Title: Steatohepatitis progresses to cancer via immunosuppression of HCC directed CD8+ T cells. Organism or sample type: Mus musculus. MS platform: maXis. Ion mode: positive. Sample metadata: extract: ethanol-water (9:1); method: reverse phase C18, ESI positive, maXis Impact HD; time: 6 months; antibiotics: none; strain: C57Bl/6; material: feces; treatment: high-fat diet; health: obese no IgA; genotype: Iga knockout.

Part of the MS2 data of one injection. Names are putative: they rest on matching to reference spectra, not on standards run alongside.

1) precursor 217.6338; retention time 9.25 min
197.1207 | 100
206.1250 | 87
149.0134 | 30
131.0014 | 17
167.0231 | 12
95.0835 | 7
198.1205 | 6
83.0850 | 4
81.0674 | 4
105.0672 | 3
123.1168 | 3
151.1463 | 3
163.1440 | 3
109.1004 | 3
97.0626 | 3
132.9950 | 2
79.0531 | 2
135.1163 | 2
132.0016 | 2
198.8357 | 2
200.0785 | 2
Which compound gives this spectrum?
No confident match or formula.

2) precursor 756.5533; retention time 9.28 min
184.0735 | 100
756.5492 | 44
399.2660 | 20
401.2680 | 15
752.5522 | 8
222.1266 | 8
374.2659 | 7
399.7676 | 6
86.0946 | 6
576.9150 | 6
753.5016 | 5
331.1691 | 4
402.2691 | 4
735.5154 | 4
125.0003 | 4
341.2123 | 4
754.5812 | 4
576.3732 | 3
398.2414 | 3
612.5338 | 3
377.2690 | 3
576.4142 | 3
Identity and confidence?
Level 3: PC 34:3 | C42H78NO8P | [M+H]+. Sum composition; the individual chains are not resolved.
Annotated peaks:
  184.0735 C5H15NO4P+
  222.1266 C16H16N+
  331.1691 C23H23O2+
  756.5492 precursor

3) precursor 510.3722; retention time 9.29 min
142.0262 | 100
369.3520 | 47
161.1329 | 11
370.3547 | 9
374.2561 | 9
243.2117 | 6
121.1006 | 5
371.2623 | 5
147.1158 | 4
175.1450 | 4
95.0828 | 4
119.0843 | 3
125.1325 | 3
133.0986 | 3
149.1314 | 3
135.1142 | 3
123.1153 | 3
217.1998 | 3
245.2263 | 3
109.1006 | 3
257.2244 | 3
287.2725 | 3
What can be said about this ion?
Level 3: C29H52NO4P | [M+H]+ | CC(C)CCCC(C)C1CCC2C3CC=C4CC(OP(=O)(O)OCCN)CCC4(C)C3CCC12C or isomer.
Annotated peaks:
  109.1006 C8H13+
  121.1006 C9H13+
  142.0262 C2H9NO4P+
  147.1158 C11H15+
  149.1314 C11H17+
  161.1329 C12H17+
  243.2117 C18H27+
  287.2725 C21H35+
  369.3520 C27H45+

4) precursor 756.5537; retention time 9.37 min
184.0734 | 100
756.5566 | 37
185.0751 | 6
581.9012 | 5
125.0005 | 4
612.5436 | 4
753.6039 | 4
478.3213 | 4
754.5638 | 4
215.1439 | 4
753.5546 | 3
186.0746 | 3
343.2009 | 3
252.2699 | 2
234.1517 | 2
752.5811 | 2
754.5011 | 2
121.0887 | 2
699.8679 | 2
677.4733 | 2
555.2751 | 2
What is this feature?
[M+H]+ of PC 34:3, C42H78NO8P (rule-based lipid annotation).
Annotated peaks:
  125.0005 C2H6O4P+
  184.0734 C5H15NO4P+
  756.5566 precursor

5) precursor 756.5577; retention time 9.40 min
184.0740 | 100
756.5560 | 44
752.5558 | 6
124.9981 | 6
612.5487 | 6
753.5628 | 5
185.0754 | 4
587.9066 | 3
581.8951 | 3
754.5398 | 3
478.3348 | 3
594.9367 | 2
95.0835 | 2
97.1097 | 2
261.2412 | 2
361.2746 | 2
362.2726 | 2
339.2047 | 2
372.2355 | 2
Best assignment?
PC 34:3, C42H78NO8P, [M+H]+; phosphatidylcholine by its class-specific fragments. Sum composition; the individual chains are not resolved.
Annotated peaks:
  184.0740 C5H15NO4P+
  612.5487 C37H75NO3P+
  756.5560 precursor

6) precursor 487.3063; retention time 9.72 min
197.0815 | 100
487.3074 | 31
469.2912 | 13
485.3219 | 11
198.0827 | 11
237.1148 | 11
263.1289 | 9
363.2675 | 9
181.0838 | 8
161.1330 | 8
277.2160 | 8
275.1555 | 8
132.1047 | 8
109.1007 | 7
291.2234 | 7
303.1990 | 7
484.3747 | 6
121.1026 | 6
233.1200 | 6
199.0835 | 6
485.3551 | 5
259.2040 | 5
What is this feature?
Composition C29H43O6+; not identified further. (p = 0.95).
Annotated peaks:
  109.1007 C8H13+
  161.1330 C12H17+
  197.0815 C10H13O4+
  263.1289 C15H19O4+
  277.2160 C18H29O2+
  363.2675 C26H35O+
  487.3074 precursor

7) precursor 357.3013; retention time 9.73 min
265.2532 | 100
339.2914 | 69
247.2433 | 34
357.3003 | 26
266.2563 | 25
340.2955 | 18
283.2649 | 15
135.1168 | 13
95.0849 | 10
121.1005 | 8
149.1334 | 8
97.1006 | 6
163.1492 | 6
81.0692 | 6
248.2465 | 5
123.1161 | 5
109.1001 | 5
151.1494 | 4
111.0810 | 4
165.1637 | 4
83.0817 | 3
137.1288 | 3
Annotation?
C21H40O4, seen as [M+H]+: MG 18:1. Double-bond position and branching are not determined.
Annotated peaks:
  81.0692 C6H9+
  95.0849 C7H11+
  97.1006 C7H13+
  111.0810 C7H11O+
  121.1005 C9H13+
  123.1161 C9H15+
  135.1168 C10H15+
  149.1334 C11H17+
  165.1637 C12H21+
  265.2532 C18H33O+
  357.3003 precursor

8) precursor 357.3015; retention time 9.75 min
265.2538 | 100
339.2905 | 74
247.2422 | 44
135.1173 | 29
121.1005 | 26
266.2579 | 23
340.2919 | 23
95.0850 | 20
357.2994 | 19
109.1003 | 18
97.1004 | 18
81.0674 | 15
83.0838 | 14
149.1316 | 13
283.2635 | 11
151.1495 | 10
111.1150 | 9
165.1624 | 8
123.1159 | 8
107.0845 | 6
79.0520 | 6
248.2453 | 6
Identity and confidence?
MG 18:1, C21H40O4, [M+H]+ (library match). Double-bond position and branching are not determined.
Annotated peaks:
  95.0850 C7H11+
  97.1004 C7H13+
  109.1003 C8H13+
  121.1005 C9H13+
  123.1159 C9H15+
  135.1173 C10H15+
  149.1316 C11H17+
  247.2422 C18H31+
  283.2635 C18H35O2+
  339.2905 C21H39O3+
  357.2994 precursor

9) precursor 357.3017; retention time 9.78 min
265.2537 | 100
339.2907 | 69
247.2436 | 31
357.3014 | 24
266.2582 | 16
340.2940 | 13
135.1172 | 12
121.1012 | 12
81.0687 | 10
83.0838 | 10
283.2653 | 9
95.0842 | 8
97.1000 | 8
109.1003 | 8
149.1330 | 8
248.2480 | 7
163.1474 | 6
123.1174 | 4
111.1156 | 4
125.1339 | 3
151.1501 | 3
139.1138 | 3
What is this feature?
C21H40O4, seen as [M+H]+: MG 18:1. The chain is known only by its carbons and double bonds.
Annotated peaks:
  109.1003 C8H13+
  121.1012 C9H13+
  123.1174 C9H15+
  135.1172 C10H15+
  149.1330 C11H17+
  163.1474 C12H19+
  265.2537 C18H33O+
  339.2907 C21H39O3+
  357.3014 precursor

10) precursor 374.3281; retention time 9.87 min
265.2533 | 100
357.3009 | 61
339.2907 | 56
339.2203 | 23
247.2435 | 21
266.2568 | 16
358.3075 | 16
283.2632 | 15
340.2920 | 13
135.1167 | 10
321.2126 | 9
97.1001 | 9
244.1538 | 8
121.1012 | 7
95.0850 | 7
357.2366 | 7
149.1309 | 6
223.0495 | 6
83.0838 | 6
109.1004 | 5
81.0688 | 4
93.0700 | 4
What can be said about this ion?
Lipid MG 18:1 (C21H40O4, [M+NH4]+); chains and positions are not fixed. (p = 0.92).
Annotated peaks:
  95.0850 C7H11+
  109.1004 C8H13+
  121.1012 C9H13+
  135.1167 C10H15+
  265.2533 C18H33O+
  283.2632 C18H35O2+
  339.2907 C21H39O3+
  357.3009 C21H41O4+

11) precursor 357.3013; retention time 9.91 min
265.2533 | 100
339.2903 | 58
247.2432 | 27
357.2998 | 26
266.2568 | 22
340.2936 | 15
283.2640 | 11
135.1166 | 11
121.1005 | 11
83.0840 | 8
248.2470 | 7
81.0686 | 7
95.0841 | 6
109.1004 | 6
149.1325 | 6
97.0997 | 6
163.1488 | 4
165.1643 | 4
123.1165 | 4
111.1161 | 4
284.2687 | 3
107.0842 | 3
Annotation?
[M+H]+ of MG 18:1, C21H40O4; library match, given at the level the spectrum supports. Double-bond position and branching are not determined. May be an in-source fragment of 10.
Annotated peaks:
  109.1004 C8H13+
  111.1161 C8H15+
  121.1005 C9H13+
  123.1165 C9H15+
  135.1166 C10H15+
  149.1325 C11H17+
  163.1488 C12H19+
  165.1643 C12H21+
  265.2533 C18H33O+
  283.2640 C18H35O2+
  339.2903 C21H39O3+
  357.2998 precursor

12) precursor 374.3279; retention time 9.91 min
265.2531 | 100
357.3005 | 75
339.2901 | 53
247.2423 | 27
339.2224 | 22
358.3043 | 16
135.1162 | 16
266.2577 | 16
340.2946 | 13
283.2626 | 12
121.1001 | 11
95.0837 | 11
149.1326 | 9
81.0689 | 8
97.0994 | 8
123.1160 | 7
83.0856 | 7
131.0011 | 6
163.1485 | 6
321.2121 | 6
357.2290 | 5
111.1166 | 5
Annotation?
Lipid MG 18:1 (C21H40O4, [M+NH4]+); chains and positions are not fixed. (p = 0.93).
Annotated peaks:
  81.0689 C6H9+
  83.0856 C6H11+
  111.1166 C8H15+
  123.1160 C9H15+
  135.1162 C10H15+
  149.1326 C11H17+
  163.1485 C12H19+
  247.2423 C18H31+
  265.2531 C18H33O+
  283.2626 C18H35O2+
  339.2901 C21H39O3+
  357.3005 C21H41O4+

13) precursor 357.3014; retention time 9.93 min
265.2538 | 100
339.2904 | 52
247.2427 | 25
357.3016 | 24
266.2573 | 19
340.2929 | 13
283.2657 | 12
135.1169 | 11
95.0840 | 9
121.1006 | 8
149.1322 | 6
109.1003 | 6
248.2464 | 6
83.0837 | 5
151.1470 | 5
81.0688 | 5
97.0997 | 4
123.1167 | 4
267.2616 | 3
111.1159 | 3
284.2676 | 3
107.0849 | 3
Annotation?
C21H40O4, seen as [M+H]+: MG 18:1. The chain is known only by its carbons and double bonds. Possibly an in-source product of 10.
Annotated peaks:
  81.0688 C6H9+
  107.0849 C8H11+
  109.1003 C8H13+
  111.1159 C8H15+
  121.1006 C9H13+
  123.1167 C9H15+
  135.1169 C10H15+
  149.1322 C11H17+
  151.1470 C11H19+
  247.2427 C18H31+
  265.2538 C18H33O+
  339.2904 C21H39O3+
  357.3016 precursor

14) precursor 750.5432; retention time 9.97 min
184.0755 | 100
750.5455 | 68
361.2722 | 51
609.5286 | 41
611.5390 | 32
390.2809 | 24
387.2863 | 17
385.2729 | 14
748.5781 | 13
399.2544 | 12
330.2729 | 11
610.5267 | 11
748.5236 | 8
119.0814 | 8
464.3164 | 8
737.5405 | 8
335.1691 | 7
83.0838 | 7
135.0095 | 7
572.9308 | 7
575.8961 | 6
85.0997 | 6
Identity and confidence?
Composition C43H77NO7P+; not identified further. (p = 0.94).
Annotated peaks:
  184.0755 C12H10NO+
  361.2722 C23H37O3+
  390.2809 C27H36NO+
  399.2544 C25H35O4+
  611.5390 C41H71O3+
  750.5455 precursor

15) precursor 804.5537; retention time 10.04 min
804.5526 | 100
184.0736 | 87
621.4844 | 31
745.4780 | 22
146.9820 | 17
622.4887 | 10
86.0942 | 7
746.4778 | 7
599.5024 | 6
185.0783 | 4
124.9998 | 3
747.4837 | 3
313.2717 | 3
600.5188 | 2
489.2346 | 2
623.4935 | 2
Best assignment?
Composition C44H80NNaO8P+; not identified further. (p = 0.98).
Annotated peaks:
  146.9820 C2H5NaO4P+
  745.4780 C41H71NaO8P+
  804.5526 precursor

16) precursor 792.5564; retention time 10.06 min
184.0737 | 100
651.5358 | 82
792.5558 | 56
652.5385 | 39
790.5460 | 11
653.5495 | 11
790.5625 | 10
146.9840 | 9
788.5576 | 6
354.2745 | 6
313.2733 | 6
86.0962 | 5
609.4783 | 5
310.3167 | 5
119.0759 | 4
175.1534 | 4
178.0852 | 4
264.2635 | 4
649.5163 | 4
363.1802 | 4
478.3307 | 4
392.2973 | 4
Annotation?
Composition C45H79NO8P+; not identified further. Class: Glycerophospholipids. (p = 0.98).
Annotated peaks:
  86.0962 C5H12N+
  146.9840 C4H4O4P+
  178.0852 C10H12NO2+
  184.0737 C5H15NO4P+
  313.2733 C19H37O3+
  651.5358 C43H71O4+
  653.5495 C43H73O4+
  792.5558 precursor

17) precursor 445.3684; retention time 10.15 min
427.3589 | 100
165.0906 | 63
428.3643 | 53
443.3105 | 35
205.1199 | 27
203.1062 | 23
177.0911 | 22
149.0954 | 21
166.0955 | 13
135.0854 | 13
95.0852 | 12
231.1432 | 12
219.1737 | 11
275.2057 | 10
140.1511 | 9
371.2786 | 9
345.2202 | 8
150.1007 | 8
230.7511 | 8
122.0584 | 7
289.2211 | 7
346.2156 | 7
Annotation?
Composition C29H49O3+; not identified further. (p = 0.98).
Annotated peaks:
  95.0852 C7H11+
  149.0954 C10H13O+
  165.0906 C10H13O2+
  177.0911 C11H13O2+
  203.1062 C13H15O2+
  219.1737 C15H23O+
  427.3589 C29H47O2+
  428.3643 C29H48O2+•

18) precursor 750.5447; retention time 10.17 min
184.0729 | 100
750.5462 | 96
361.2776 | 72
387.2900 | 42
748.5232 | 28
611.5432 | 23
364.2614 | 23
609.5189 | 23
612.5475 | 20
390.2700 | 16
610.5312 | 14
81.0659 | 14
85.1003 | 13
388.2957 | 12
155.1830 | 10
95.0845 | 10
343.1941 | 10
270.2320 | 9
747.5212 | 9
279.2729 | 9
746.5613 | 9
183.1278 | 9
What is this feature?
Composition C43H77NO7P+; not identified further. (p = 0.97).
Annotated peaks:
  85.1003 C6H13+
  184.0729 C5H15NO4P+
  343.1941 C24H25NO+•
  361.2776 C26H35N+•
  364.2614 C18H39NO4P+
  387.2900 C25H39O3+
  610.5312 C37H73NO3P+
  750.5462 precursor

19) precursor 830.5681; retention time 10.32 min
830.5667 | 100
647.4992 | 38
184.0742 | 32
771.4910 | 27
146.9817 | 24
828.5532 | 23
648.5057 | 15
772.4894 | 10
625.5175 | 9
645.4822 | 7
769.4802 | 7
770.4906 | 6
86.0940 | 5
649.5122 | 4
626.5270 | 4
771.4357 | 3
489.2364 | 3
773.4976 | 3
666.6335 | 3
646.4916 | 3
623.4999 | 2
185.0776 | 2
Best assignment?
Lipid PC 38:5 (C46H82NO8P, [M+Na]+); chains and positions are not fixed. (p = 0.92).
Annotated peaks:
  146.9817 C2H5NaO4P+
  489.2364 C25H39NaO6P+
  646.4916 C37H70NNaO4P+
  648.5057 C37H72NNaO4P+
  771.4910 C43H73NaO8P+
  772.4894 C42H72NNaO8P+
  830.5667 precursor

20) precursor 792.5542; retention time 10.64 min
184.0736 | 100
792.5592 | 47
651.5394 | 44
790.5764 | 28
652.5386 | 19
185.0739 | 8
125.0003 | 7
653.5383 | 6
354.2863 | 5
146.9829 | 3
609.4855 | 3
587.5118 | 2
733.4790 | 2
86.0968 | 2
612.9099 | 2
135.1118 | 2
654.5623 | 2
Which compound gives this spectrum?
Composition C45H79NO8P+; not identified further. Class: Glycerophospholipids. (p = 0.97).
Annotated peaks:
  125.0003 C2H6O4P+
  184.0736 C5H15NO4P+
  792.5592 precursor

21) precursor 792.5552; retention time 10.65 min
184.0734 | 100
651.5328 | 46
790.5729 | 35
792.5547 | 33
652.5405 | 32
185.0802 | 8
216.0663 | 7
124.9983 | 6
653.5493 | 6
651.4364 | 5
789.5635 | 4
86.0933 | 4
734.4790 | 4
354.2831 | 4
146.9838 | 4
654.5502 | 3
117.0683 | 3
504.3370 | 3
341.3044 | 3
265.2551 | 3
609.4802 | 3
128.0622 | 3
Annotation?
Composition C45H79NO8P+; not identified further. (p = 0.97).
Annotated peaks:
  184.0734 C5H15NO4P+
  185.0802 C9H13O4+
  216.0663 C12H10NO3+
  651.4364 C37H64O7P+
  652.5405 C39H75NO4P+
  653.5493 C43H73O4+
  792.5547 precursor

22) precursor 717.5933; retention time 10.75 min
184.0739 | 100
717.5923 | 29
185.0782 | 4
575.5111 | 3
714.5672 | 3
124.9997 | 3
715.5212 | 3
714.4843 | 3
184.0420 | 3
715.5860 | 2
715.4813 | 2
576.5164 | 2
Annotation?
Level 3: SM 35:1;O2 | C40H81N2O6P | [M+H]+.
Annotated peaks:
  184.0739 C5H15NO4P+
  717.5923 precursor

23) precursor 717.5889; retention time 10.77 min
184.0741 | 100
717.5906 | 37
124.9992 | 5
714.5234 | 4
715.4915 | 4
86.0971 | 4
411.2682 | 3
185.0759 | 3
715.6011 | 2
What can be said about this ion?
Fragments are those of a sphingomyelin. Mass fits SM 35:1;O2, C40H81N2O6P, as [M+H]+.
Annotated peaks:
  124.9992 C2H6O4P+
  184.0741 C5H15NO4P+
  717.5906 precursor

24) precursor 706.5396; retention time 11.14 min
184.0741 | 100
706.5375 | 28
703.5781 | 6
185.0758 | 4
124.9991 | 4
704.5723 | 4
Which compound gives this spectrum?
phosphatidylcholine; PC 30:0; C38H76NO8P; [M+H]+.
Annotated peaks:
  124.9991 C2H6O4P+
  184.0741 C5H15NO4P+
  706.5375 precursor

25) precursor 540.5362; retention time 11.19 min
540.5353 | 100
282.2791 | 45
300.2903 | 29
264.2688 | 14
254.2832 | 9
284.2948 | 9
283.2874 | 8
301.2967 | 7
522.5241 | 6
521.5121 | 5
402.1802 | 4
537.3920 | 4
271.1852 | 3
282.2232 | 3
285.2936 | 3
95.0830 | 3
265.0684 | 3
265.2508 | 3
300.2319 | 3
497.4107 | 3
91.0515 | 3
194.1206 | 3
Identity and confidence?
Composition C34H70NO3+; not identified further. (p = 0.95).
Annotated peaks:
  254.2832 C17H36N+
  264.2688 C18H34N+
  282.2791 C18H36NO+
  284.2948 C18H38NO+
  300.2903 C18H38NO2+
  522.5241 C34H68NO2+
  540.5353 precursor
